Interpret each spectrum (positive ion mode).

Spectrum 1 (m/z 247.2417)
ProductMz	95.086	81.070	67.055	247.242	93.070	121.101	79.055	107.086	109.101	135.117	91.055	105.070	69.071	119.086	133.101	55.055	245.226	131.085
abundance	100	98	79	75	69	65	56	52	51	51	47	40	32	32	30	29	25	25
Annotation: Ion formula C18H31+; adduct and structure open. RT = 0.1 min.
Peak assignments: 247.242 C18H31+ (precursor); 135.117 C10H15+; 133.101 C10H13+; 121.101 C9H13+; 119.086 C9H11+; 109.101 C8H13+; 107.086 C8H11+; 105.070 C8H9+; 95.086 C7H11+; 93.070 C7H9+; 91.055 C7H7+; 81.070 C6H9+; 79.055 C6H7+; 69.071 C5H9+; 67.055 C5H7+; 55.055 C4H7+

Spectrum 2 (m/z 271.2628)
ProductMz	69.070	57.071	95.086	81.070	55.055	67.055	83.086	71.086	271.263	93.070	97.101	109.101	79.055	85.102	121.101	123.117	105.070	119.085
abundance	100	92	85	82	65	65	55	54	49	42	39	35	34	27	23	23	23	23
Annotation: Likely formula C17H34O2 ([M+H]+, ion C17H35O2+). RT = 0.1 min.
Peak assignments: 271.263 C17H35O2+ (precursor); 123.117 C9H15+; 121.101 C9H13+; 109.101 C8H13+; 97.101 C7H13+; 95.086 C7H11+; 93.070 C7H9+; 85.102 C6H13+; 83.086 C6H11+; 81.070 C6H9+; 79.055 C6H7+; 71.086 C5H11+; 69.070 C5H9+; 67.055 C5H7+; 57.071 C4H9+; 55.055 C4H7+

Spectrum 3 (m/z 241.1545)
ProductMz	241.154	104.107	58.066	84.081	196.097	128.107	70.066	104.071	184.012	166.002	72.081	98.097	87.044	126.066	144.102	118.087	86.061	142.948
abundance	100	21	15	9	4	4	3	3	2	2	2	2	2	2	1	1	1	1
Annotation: Ion formula C12H21N2O3+; adduct and structure open. RT = 0.3 min.
Peak assignments: 241.154 C12H21N2O3+ (precursor); 196.097 C10H14NO3+ (loss of C2H7N); 144.102 C7H14NO2+ (loss of C5H7NO); 128.107 C7H14NO+; 118.087 C5H12NO2+; 104.107 C5H14NO+; 104.071 C4H10NO2+; 98.097 C6H12N+; 87.044 C4H7O2+; 86.061 C4H8NO+; 84.081 C5H10N+; 72.081 C4H10N+; 70.066 C4H8N+; 58.066 C3H8N+

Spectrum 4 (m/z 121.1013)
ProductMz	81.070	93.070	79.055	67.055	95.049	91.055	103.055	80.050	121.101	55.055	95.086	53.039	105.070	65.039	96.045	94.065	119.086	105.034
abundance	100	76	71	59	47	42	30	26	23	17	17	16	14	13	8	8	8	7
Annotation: Ion formula C9H13+; adduct and structure open. May be an in-source fragment. RT = 0.1 min.
Peak assignments: 121.101 C9H13+ (precursor); 105.070 C8H9+ (loss of CH4); 95.086 C7H11+ (loss of C2H2); 93.070 C7H9+ (loss of C2H4); 91.055 C7H7+ (loss of C2H6); 81.070 C6H9+ (loss of C3H4); 79.055 C6H7+ (loss of C3H6); 67.055 C5H7+ (loss of C4H6); 65.039 C5H5+ (loss of C4H8); 55.055 C4H7+ (loss of C5H6); 53.039 C4H5+ (loss of C5H8)

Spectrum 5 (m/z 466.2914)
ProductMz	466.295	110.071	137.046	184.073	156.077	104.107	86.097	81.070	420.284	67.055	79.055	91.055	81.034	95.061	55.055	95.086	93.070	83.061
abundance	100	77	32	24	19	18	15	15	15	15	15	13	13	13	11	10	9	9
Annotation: Lipid: LPC 14:1 (C22H44NO7P, [M+H]+). RT = 2.4 min.
Peak assignments: 466.295 C22H45NO7P+ (precursor); 104.107 C5H14NO+; 95.086 C7H11+; 93.070 C7H9+; 91.055 C7H7+; 86.097 C5H12N+; 81.070 C6H9+; 81.034 C5H5O+; 79.055 C6H7+; 67.055 C5H7+; 55.055 C4H7+

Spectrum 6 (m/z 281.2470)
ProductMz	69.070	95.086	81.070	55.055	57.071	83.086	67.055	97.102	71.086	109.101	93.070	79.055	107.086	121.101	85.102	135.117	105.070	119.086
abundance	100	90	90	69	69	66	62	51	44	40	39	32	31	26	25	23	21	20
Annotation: C18H32O2, [M+H]+: FA 18:2 or an isomer (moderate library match). RT = 0.2 min.
Peak assignments: 135.117 C10H15+; 121.101 C9H13+; 119.086 C9H11+; 109.101 C8H13+; 107.086 C8H11+; 105.070 C8H9+; 97.102 C7H13+; 95.086 C7H11+; 93.070 C7H9+; 83.086 C6H11+; 81.070 C6H9+; 79.055 C6H7+; 71.086 C5H11+; 69.070 C5H9+; 67.055 C5H7+; 57.071 C4H9+; 55.055 C4H7+

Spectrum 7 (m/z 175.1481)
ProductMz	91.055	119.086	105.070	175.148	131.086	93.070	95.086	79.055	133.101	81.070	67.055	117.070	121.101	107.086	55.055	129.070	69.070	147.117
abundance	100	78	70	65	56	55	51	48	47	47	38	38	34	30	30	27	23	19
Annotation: Ion formula C13H19+; adduct and structure open. RT = 0.1 min.
Peak assignments: 175.148 C13H19+ (precursor); 147.117 C11H15+ (loss of C2H4); 133.101 C10H13+ (loss of C3H6); 131.086 C10H11+ (loss of C3H8); 121.101 C9H13+ (loss of C4H6); 119.086 C9H11+ (loss of C4H8); 117.070 C9H9+ (loss of C4H10); 107.086 C8H11+ (loss of C5H8); 105.070 C8H9+ (loss of C5H10); 95.086 C7H11+ (loss of C6H8); 93.070 C7H9+ (loss of C6H10); 91.055 C7H7+ (loss of C6H12); 81.070 C6H9+ (loss of C7H10); 79.055 C6H7+ (loss of C7H12); 69.070 C5H9+; 67.055 C5H7+; 55.055 C4H7+

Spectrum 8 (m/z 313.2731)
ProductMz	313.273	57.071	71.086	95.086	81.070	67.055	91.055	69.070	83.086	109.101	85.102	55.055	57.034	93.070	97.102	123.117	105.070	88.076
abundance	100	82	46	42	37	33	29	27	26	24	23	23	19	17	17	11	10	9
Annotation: Ion formula C19H37O3+; adduct and structure open. Class: Glycerolipids. RT = 0.1 min.
Peak assignments: 313.273 C19H37O3+ (precursor); 123.117 C9H15+; 109.101 C8H13+; 105.070 C8H9+; 97.102 C7H13+; 95.086 C7H11+; 93.070 C7H9+; 91.055 C7H7+; 85.102 C6H13+; 83.086 C6H11+; 81.070 C6H9+; 71.086 C5H11+; 69.070 C5H9+; 67.055 C5H7+; 57.071 C4H9+; 57.034 C3H5O+; 55.055 C4H7+

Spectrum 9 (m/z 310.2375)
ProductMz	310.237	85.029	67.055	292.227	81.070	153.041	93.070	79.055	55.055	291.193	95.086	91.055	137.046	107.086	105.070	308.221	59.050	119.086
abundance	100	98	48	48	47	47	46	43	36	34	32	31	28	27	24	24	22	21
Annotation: Ion formula C18H32NO3+; adduct and structure open. RT = 2.4 min.
Peak assignments: 310.237 C18H32NO3+ (precursor); 292.227 C18H30NO2+ (loss of H2O); 119.086 C9H11+; 107.086 C8H11+; 105.070 C8H9+; 95.086 C7H11+; 93.070 C7H9+; 91.055 C7H7+; 85.029 C4H5O2+; 81.070 C6H9+; 79.055 C6H7+; 67.055 C5H7+; 59.050 C3H7O+; 55.055 C4H7+

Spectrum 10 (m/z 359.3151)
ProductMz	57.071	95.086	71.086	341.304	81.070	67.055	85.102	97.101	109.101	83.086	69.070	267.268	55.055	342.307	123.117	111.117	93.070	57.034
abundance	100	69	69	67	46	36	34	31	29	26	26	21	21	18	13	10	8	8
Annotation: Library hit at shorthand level: MG 18:0 | C21H42O4 | [M+H]+. Belongs to monoacylglycerol. RT = 0.1 min.
Peak assignments: 267.268 C18H35O+ (loss of C3H8O3); 123.117 C9H15+; 111.117 C8H15+; 109.101 C8H13+; 97.101 C7H13+; 95.086 C7H11+; 85.102 C6H13+; 83.086 C6H11+; 81.070 C6H9+; 71.086 C5H11+; 69.070 C5H9+; 67.055 C5H7+; 57.071 C4H9+; 57.034 C3H5O+; 55.055 C4H7+

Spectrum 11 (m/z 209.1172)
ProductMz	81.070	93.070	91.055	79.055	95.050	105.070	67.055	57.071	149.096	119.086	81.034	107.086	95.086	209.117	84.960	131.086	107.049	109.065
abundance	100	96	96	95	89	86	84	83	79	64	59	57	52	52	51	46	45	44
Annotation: Ion formula C12H17O3+; adduct and structure open. May be an in-source fragment. RT = 2.5 min.
Peak assignments: 209.117 C12H17O3+ (precursor); 149.096 C10H13O+ (loss of C2H4O2); 131.086 C10H11+ (loss of C2H6O3); 119.086 C9H11+ (loss of C3H6O3); 109.065 C7H9O+; 107.086 C8H11+; 107.049 C7H7O+; 105.070 C8H9+; 95.086 C7H11+; 95.050 C6H7O+; 93.070 C7H9+; 91.055 C7H7+; 81.070 C6H9+; 81.034 C5H5O+; 79.055 C6H7+; 67.055 C5H7+; 57.071 C4H9+

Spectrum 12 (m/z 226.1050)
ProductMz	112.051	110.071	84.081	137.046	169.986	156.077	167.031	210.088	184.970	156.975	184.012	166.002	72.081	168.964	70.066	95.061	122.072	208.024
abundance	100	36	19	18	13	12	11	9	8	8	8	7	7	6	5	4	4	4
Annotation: Ion formula C9H17NNaO4+; adduct and structure open. This ion alone may not settle the call. RT = 0.3 min.
Peak assignments: 167.031 C6H8NaO4+ (loss of C3H9N); 84.081 C5H10N+; 72.081 C4H10N+; 70.066 C4H8N+

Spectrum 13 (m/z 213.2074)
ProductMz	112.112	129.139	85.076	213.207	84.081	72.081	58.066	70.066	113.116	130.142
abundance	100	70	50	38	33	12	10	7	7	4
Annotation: Ion formula C11H25N4+; adduct and structure open. RT = 0.3 min.
Peak assignments: 213.207 C11H25N4+ (precursor); 129.139 C7H17N2+ (loss of C4H8N2); 112.112 C7H14N+; 85.076 C4H9N2+; 84.081 C5H10N+; 72.081 C4H10N+; 70.066 C4H8N+; 58.066 C3H8N+

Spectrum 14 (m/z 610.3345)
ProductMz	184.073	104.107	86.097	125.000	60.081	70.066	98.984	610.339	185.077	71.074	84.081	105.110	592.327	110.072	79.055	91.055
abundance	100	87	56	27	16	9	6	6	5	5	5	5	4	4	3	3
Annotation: Likely formula C28H52NO11P ([M+H]+, ion C28H53NO11P+). RT = 2.4 min.
Structure candidates for C28H52NO11P [M+H]+, most likely first: CCCCCC(O)C=CC1OC(O)CC(O)C1CC=CCCCC(=O)OC(CO)COP(=O)([O-])OCC[N+](C)(C)C (in silico) 0.20; none of these 0.80
Peak assignments: 610.339 C28H53NO11P+ (precursor); 592.327 C28H51NO10P+ (loss of H2O); 125.000 C2H6O4P+; 104.107 C5H14NO+; 98.984 H4O4P+; 86.097 C5H12N+; 84.081 C5H10N+; 70.066 C4H8N+; 60.081 C3H10N+

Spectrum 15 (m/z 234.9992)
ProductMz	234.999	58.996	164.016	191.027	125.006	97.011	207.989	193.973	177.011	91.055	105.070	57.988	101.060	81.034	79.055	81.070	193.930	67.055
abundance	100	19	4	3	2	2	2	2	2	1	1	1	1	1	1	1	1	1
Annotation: Likely formula C10H6N2OS2 ([M+H]+, ion C10H7N2OS2+). RT = 2.4 min.
Structure candidates for C10H6N2OS2 [M+H]+, most likely first: 2-(1,3-thiazol-2-yl)-1,3-benzothiazol-6-ol, Oc1ccc2nc(-c3nccs3)sc2c1 (in silico) 0.18; none of these 0.82
Peak assignments: 234.999 C10H7N2OS2+ (precursor); 207.989 C9H6NOS2+ (loss of HCN); 191.027 C9H7N2OS+ (loss of CS); 177.011 C8H5N2OS+ (loss of C2H2S); 164.016 C8H6NOS+ (loss of C2HNS); 125.006 C6H5OS+; 58.996 C2H3S+

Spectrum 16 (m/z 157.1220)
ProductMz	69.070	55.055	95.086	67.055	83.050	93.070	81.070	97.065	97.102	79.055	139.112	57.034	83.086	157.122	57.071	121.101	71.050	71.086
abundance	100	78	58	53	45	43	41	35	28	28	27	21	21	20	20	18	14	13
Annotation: Likely formula C9H16O2 ([M+H]+, ion C9H17O2+). RT = 0.0 min.
Structure candidates for C9H16O2 [M+H]+, most likely first: Hept-trans-2-en-1-yl acetate, CCCCC=CCOC(C)=O 0.07; hex-2-en-1-yl propanoate, CCCC=CCOC(=O)CC 0.06; Delta-nonalactone, CCCCC1CCCC(=O)O1 0.04; Allyl hexanoate, C=CCOC(=O)CCCCC 0.03; none of these 0.80
Peak assignments: 157.122 C9H17O2+ (precursor); 139.112 C9H15O+ (loss of H2O); 121.101 C9H13+ (loss of 2 H2O); 97.102 C7H13+ (loss of C2H4O2); 97.065 C6H9O+ (loss of C3H8O); 95.086 C7H11+ (loss of C2H6O2); 93.070 C7H9+ (loss of C2H8O2); 83.086 C6H11+ (loss of C3H6O2); 83.050 C5H7O+ (loss of C4H10O); 81.070 C6H9+ (loss of C3H8O2); 79.055 C6H7+ (loss of C3H10O2); 71.086 C5H11+ (loss of C4H6O2); 71.050 C4H7O+ (loss of C5H10O); 69.070 C5H9+ (loss of C4H8O2); 67.055 C5H7+ (loss of C4H10O2); 57.071 C4H9+; 57.034 C3H5O+; 55.055 C4H7+

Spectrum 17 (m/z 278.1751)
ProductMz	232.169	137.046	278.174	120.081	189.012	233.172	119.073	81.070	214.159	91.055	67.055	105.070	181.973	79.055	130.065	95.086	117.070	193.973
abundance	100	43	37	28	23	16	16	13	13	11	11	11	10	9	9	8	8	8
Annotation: Likely formula C16H23NO3 ([M+H]+, ion C16H24NO3+). RT = 2.4 min.
Peak assignments: 278.174 C16H24NO3+ (precursor); 232.169 C15H22NO+ (loss of CH2O2); 214.159 C15H20N+ (loss of CH2O2 + H2O); 130.065 C9H8N+; 120.081 C8H10N+; 119.073 C8H9N+•; 117.070 C9H9+; 105.070 C8H9+; 95.086 C7H11+; 91.055 C7H7+; 81.070 C6H9+; 79.055 C6H7+; 67.055 C5H7+

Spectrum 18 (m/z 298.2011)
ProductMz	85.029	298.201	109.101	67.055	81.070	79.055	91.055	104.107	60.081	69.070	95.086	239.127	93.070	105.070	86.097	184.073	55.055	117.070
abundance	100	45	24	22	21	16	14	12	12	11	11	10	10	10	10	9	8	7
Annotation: Fragments are those of a acylcarnitine. Mass fits CAR 9:2, C16H27NO4, as [M+H]+. RT = 2.4 min.
Peak assignments: 298.201 C16H28NO4+ (precursor); 117.070 C9H9+; 109.101 C8H13+; 105.070 C8H9+; 104.107 C5H14NO+; 95.086 C7H11+; 93.070 C7H9+; 91.055 C7H7+; 86.097 C5H12N+; 85.029 C4H5O2+; 81.070 C6H9+; 79.055 C6H7+; 69.070 C5H9+; 67.055 C5H7+; 60.081 C3H10N+; 55.055 C4H7+

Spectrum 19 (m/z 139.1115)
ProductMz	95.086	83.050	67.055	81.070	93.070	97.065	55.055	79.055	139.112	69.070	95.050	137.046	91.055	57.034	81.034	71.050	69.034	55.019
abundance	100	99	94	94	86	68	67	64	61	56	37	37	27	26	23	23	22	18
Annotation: Ion formula C9H15O+; adduct and structure open. RT = 0.0 min.
Peak assignments: 139.112 C9H15O+ (precursor); 97.065 C6H9O+ (loss of C3H6); 95.086 C7H11+ (loss of C2H4O); 95.050 C6H7O+ (loss of C3H8); 93.070 C7H9+ (loss of C2H6O); 91.055 C7H7+ (loss of C2H8O); 83.050 C5H7O+ (loss of C4H8); 81.070 C6H9+ (loss of C3H6O); 81.034 C5H5O+ (loss of C4H10); 79.055 C6H7+ (loss of C3H8O); 71.050 C4H7O+ (loss of C5H8); 69.070 C5H9+ (loss of C4H6O); 69.034 C4H5O+ (loss of C5H10); 67.055 C5H7+ (loss of C4H8O); 57.034 C3H5O+ (loss of C6H10); 55.055 C4H7+ (loss of C5H8O); 55.019 C3H3O+ (loss of C6H12)

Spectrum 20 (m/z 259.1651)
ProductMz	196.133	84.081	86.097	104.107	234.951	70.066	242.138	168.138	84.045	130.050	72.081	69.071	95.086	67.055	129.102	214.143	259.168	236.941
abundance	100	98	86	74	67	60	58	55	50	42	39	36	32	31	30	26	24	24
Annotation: Ion formula probably C12H23N2O4+. Class: Carboxylic acids and derivatives. RT = 2.0 min.
Peak assignments: 259.168 C12H23N2O4+ (precursor); 196.133 C11H18NO2+ (loss of CH5NO2); 168.138 C10H18NO+ (loss of C2H5NO3); 130.050 C5H8NO3+; 129.102 C6H13N2O+; 104.107 C5H14NO+; 95.086 C7H11+; 86.097 C5H12N+; 84.081 C5H10N+; 84.045 C4H6NO+; 72.081 C4H10N+; 70.066 C4H8N+; 69.071 C5H9+; 67.055 C5H7+

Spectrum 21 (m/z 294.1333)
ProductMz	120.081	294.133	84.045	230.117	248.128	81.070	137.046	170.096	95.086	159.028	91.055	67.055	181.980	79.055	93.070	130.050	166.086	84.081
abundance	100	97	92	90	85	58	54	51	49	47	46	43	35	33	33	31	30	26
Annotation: Ion formula probably C15H20NO5+. RT = 1.7 min.
Structure candidates for C15H19NO5 [M+H]+, most likely first: 6-[(1-carboxy-2-phenylethyl)amino]-6-oxohexanoic acid, O=C(O)CCCCC(=O)NC(Cc1ccccc1)C(=O)O (in silico) 0.09; none of these 0.91
Peak assignments: 294.133 C15H20NO5+ (precursor); 248.128 C14H18NO3+ (loss of CH2O2); 230.117 C14H16NO2+ (loss of CH2O2 + H2O); 170.096 C12H12N+; 166.086 C9H12NO2+; 137.046 C4H9O5+; 130.050 C5H8NO3+; 120.081 C8H10N+; 95.086 C7H11+; 93.070 C7H9+; 91.055 C7H7+; 84.081 C5H10N+; 84.045 C4H6NO+; 81.070 C6H9+; 79.055 C6H7+; 67.055 C5H7+

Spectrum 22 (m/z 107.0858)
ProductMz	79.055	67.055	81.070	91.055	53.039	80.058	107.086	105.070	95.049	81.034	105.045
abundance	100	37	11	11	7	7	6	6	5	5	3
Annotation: Ion formula C8H11+; adduct and structure open. RT = 0.2 min.
Peak assignments: 107.086 C8H11+ (precursor); 91.055 C7H7+ (loss of CH4); 81.070 C6H9+ (loss of C2H2); 79.055 C6H7+ (loss of C2H4); 67.055 C5H7+ (loss of C3H4); 53.039 C4H5+ (loss of C4H6)

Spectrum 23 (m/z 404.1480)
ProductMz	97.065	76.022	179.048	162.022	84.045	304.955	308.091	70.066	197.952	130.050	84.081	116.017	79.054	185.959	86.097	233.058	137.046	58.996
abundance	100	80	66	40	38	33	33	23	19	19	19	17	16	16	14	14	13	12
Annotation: Likely formula C16H25N3O7S ([M+H]+, ion C16H26N3O7S+). Class: Carboxylic acids and derivatives. RT = 0.6 min.
Peak assignments: 308.091 C10H18N3O6S+ (loss of C6H8O); 179.048 C5H11N2O3S+; 162.022 C5H8NO3S+; 137.046 C4H9O5+; 130.050 C5H8NO3+; 116.017 C4H6NOS+; 97.065 C6H9O+; 86.097 C5H12N+; 84.081 C5H10N+; 84.045 C4H6NO+; 79.054 C6H7+; 76.022 C2H6NS+; 70.066 C4H8N+; 58.996 C2H3S+

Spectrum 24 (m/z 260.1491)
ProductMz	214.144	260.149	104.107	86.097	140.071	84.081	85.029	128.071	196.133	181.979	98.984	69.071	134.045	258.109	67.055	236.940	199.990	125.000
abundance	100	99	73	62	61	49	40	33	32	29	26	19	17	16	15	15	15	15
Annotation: Ion formula probably C12H22NO5+. Class: Carboxylic acids and derivatives. RT = 0.8 min.
Peak assignments: 260.149 C12H22NO5+ (precursor); 214.144 C11H20NO3+ (loss of CH2O2); 196.133 C11H18NO2+ (loss of CH2O2 + H2O); 140.071 C7H10NO2+; 134.045 C4H8NO4+; 128.071 C6H10NO2+; 104.107 C5H14NO+; 86.097 C5H12N+; 85.029 C4H5O2+; 84.081 C5H10N+; 69.071 C5H9+; 67.055 C5H7+

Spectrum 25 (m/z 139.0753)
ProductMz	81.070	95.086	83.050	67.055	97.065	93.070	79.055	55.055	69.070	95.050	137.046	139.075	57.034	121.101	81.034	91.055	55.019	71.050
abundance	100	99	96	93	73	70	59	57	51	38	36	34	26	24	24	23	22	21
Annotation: Likely formula C8H10O2 ([M+H]+, ion C8H11O2+). RT = 0.2 min.
Peak assignments: 139.075 C8H11O2+ (precursor); 97.065 C6H9O+ (loss of C2H2O); 95.086 C7H11+ (loss of CO2); 95.050 C6H7O+ (loss of C2H4O); 93.070 C7H9+ (loss of CH2O2); 91.055 C7H7+ (loss of CH4O2); 83.050 C5H7O+ (loss of C3H4O); 81.070 C6H9+ (loss of C2H2O2); 81.034 C5H5O+ (loss of C3H6O); 79.055 C6H7+ (loss of C2H4O2); 71.050 C4H7O+ (loss of C4H4O); 69.070 C5H9+ (loss of C3H2O2); 67.055 C5H7+ (loss of C3H4O2); 57.034 C3H5O+ (loss of C5H6O); 55.055 C4H7+ (loss of C4H4O2); 55.019 C3H3O+ (loss of C5H8O)

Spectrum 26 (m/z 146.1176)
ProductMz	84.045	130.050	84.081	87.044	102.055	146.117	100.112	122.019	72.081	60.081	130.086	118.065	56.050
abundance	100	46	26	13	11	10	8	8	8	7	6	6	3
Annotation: Ion formula C7H16NO2+; adduct and structure open. RT = 0.7 min.
Peak assignments: 146.117 C7H16NO2+ (precursor); 130.086 C6H12NO2+ (loss of CH4); 102.055 C4H8NO2+ (loss of C3H8); 100.112 C6H14N+ (loss of CH2O2); 87.044 C4H7O2+ (loss of C3H9N); 84.081 C5H10N+ (loss of C2H6O2); 84.045 C4H6NO+ (loss of C3H10O); 72.081 C4H10N+ (loss of C3H6O2); 60.081 C3H10N+ (loss of C4H6O2)

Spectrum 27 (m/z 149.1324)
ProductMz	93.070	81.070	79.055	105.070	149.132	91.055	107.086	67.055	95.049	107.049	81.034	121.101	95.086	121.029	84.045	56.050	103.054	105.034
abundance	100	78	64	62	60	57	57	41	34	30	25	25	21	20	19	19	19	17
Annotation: Ion formula C11H17+; adduct and structure open. RT = 2.6 min.
Peak assignments: 149.132 C11H17+ (precursor); 121.101 C9H13+ (loss of C2H4); 107.086 C8H11+ (loss of C3H6); 105.070 C8H9+ (loss of C3H8); 95.086 C7H11+ (loss of C4H6); 93.070 C7H9+ (loss of C4H8); 91.055 C7H7+ (loss of C4H10); 81.070 C6H9+ (loss of C5H8); 79.055 C6H7+ (loss of C5H10); 67.055 C5H7+ (loss of C6H10)

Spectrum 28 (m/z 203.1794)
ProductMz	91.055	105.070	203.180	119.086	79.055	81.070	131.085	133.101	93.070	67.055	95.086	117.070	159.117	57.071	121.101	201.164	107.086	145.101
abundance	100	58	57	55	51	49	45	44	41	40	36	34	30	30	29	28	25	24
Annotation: Ion formula C15H23+; adduct and structure open. RT = 0.1 min.
Peak assignments: 203.180 C15H23+ (precursor); 159.117 C12H15+ (loss of C3H8); 145.101 C11H13+ (loss of C4H10); 133.101 C10H13+ (loss of C5H10); 131.085 C10H11+ (loss of C5H12); 121.101 C9H13+ (loss of C6H10); 119.086 C9H11+ (loss of C6H12); 117.070 C9H9+ (loss of C6H14); 107.086 C8H11+ (loss of C7H12); 105.070 C8H9+ (loss of C7H14); 95.086 C7H11+; 93.070 C7H9+; 91.055 C7H7+; 81.070 C6H9+; 79.055 C6H7+; 67.055 C5H7+; 57.071 C4H9+

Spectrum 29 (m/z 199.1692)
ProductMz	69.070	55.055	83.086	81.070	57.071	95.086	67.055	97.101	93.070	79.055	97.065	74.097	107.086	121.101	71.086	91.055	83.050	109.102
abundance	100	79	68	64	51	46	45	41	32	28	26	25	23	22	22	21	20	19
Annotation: Ion formula C12H23O2+; adduct and structure open. RT = 0.1 min.
Peak assignments: 121.101 C9H13+ (loss of C3H10O2); 109.102 C8H13+ (loss of C4H10O2); 107.086 C8H11+ (loss of C4H12O2); 97.101 C7H13+; 97.065 C6H9O+; 95.086 C7H11+; 93.070 C7H9+; 91.055 C7H7+; 83.086 C6H11+; 83.050 C5H7O+; 81.070 C6H9+; 79.055 C6H7+; 71.086 C5H11+; 69.070 C5H9+; 67.055 C5H7+; 57.071 C4H9+; 55.055 C4H7+

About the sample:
Organism or sample type: Mus musculus
Instrument: Q Exactive
Method: C8 column, positive mode, Q Exactive
Extract: dichloromethane-methanol (3:1)
Material: heart slices
Project: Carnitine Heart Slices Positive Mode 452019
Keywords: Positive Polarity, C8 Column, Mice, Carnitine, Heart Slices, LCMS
